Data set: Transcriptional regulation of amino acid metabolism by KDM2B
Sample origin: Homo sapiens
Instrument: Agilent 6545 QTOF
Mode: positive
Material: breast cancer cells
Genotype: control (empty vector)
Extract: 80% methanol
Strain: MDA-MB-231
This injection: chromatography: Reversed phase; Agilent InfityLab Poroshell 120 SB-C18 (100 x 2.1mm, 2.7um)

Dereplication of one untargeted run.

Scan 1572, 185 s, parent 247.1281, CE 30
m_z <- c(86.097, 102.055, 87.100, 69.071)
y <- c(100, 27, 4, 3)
annotation <- c("C5H12N+", "C4H8NO2+", NA, NA)
Interpretation: Ion C10H19N2O5+, likely [M+H]+ of C10H18N2O5; structure open. Class: Carboxylic acids and derivatives. Estimated probability 0.96.
Chance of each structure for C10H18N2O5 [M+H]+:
- 0.27 Ile-Asp, CCC(C)C(N)C(=O)NC(CC(=O)O)C(=O)O
- 0.06 Leu-Asp, CC(C)CC(N)C(=O)NC(CC(=O)O)C(=O)O
- 0.67 none of these

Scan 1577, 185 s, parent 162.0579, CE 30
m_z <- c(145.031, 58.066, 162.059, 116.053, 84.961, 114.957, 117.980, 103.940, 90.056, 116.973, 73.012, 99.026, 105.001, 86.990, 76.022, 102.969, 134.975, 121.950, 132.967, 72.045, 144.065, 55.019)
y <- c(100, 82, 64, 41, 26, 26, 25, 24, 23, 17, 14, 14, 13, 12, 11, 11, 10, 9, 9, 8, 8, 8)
annotation <- c("C6H9O2S+ loss of NH3", "C3H8N+", "C6H12NO2S+ (precursor)", "C5H10NS+ loss of CH2O2", NA, NA, NA, NA, "C3H8NO2+ loss of C3H4S", NA, "C3H5S+ loss of C3H7NO2", "C5H7S+ loss of CH5NO2", "C3H5O2S+ loss of C3H7N", "C3H3OS+ loss of C3H9NO", "C2H6NS+ loss of C4H6O2", NA, NA, NA, NA, "C3H6NO+ loss of C3H6OS", NA, "C3H3O+")
Interpretation: Ion C6H12NO2S+, likely [M+H]+ of C6H11NO2S; structure open. Class: Carboxylic acids and derivatives. Estimated probability 0.94.
Chance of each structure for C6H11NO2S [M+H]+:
- 0.20 2-ethyl-1,3-thiazolidine-4-carboxylic acid, CCC1NC(C(=O)O)CS1
- 0.14 CC1(C)NC(C(=O)O)CS1
- 0.66 none of these

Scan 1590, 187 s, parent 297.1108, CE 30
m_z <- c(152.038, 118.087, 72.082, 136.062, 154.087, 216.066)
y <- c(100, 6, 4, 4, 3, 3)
annotation <- c("C4H10NO3S+", "C5H12NO2+", "C4H10N+", NA, NA, NA)
Interpretation: Ion C10H21N2O6S+, likely [M+H]+ of C10H20N2O6S; structure open. Class: Carboxylic acids and derivatives. Estimated probability 0.98.
Chance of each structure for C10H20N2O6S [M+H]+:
- 0.05 CC(NCCS(=O)(=O)O)C(=O)NC(C(=O)O)C(C)C (in silico)
- 0.05 CC(C)C(NC(=O)CN(C)CCS(=O)(=O)O)C(=O)O (in silico)
- 0.90 none of these

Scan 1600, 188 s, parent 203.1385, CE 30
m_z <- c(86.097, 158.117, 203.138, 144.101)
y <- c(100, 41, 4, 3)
annotation <- c("C5H12N+", NA, "C9H19N2O3+ (precursor)", NA)
Interpretation: Ion C9H19N2O3+, likely [M+H]+ of C9H18N2O3; structure open. Class: Carboxylic acids and derivatives. Estimated probability 0.96.
Chance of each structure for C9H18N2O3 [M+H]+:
- 0.22 Leu-ala, CC(C)CC(N)C(=O)NC(C)C(=O)O
- 0.06 H-ile-ala-oh, CCC(C)C(N)C(=O)NC(C)C(=O)O
- 0.72 none of these

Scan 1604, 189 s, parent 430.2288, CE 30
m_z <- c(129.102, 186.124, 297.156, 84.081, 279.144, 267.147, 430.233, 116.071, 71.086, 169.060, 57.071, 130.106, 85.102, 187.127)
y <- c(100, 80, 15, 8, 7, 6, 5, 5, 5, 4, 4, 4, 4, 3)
annotation <- c("C6H13N2O+", "C8H16N3O2+", "C13H21N4O4+", "C5H10N+", "C12H23O7+", "C12H19N4O3+", "C18H32N5O7+ (precursor)", "C5H10NO2+", "C5H11+", NA, NA, NA, NA, NA)
Interpretation: Ion C18H32N5O7+, likely [M+H]+ of C18H31N5O7; structure open. Estimated probability 0.91.
Chance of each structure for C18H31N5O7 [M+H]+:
- 0.07 NCCCCC(NC(=O)CNC(=O)C(N)CCC(=O)O)C(=O)N1CCCC1C(=O)O (in silico)
- 0.03 NCCCCC(N)C(=O)NCC(=O)NC(CCC(=O)O)C(=O)N1CCCC1C(=O)O (in silico)
- 0.90 none of these

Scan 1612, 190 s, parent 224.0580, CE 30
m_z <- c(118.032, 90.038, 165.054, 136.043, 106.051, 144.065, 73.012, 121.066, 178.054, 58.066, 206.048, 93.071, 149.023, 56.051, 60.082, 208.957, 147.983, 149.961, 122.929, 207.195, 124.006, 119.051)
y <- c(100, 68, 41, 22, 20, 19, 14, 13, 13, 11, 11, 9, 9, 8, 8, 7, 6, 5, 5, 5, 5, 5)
annotation <- c("C4H8NOS+", "C3H8NS+", NA, "C4H10NO2S+ loss of C3H4O3", "C3H8NO3+", "C6H10NO3+ loss of CH4O2S", "C3H5S+", NA, "C6H12NO3S+ loss of CH2O2", "C3H8N+", "C7H12NO4S+ loss of H2O", "C7H9+", NA, "C3H6N+", "C3H10N+", NA, NA, NA, NA, NA, "C2H6NO3S+", NA)
Interpretation: Ion C7H14NO5S+, likely [M+H]+ of C7H13NO5S; structure open. Class: Carboxylic acids and derivatives. Estimated probability 0.98.

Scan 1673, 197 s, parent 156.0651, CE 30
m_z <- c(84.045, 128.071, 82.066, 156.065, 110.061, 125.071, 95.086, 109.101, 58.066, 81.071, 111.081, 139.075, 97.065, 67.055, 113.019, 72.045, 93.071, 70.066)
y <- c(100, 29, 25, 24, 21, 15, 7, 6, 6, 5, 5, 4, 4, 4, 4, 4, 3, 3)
annotation <- c("C4H6NO+ loss of C3H4O2", "C6H10NO2+ loss of CO", "C5H8N+ loss of C2H2O3", "C7H10NO3+ (precursor)", "C6H8NO+ loss of CH2O2", NA, NA, NA, "C3H8N+ loss of C4H2O3", "C6H9+ loss of CHNO3", NA, NA, "C6H9O+ loss of CHNO2", "C5H7+ loss of C2H3NO3", NA, NA, NA, NA)
Interpretation: Composition C7H10NO3+; not identified further. Estimated probability 0.99.

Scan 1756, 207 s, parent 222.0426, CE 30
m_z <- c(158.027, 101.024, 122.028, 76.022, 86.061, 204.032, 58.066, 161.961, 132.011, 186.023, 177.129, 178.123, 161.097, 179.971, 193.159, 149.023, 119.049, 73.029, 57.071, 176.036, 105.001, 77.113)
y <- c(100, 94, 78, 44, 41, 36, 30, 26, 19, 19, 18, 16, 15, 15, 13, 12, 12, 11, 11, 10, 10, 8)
annotation <- c("C6H8NO2S+ loss of CH2O2 + H2O", "C4H5O3+", "C3H8NO2S+", "C2H6NS+", "C4H8NO+", NA, "C3H8N+", NA, "C4H6NO2S+ loss of C3H6O3", "C7H8NO3S+ loss of 2 H2O", NA, NA, NA, NA, NA, NA, NA, "C3H5O2+", "C4H9+", NA, "C3H5O2S+", NA)
Interpretation: Ion C7H12NO5S+, likely [M+H]+ of C7H11NO5S; structure open. Class: Carboxylic acids and derivatives. Estimated probability 1.00.
Chance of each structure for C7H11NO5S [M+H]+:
- 0.20 O=C(O)CCC(=O)NC(CS)C(=O)O (in silico)
- 0.80 none of these
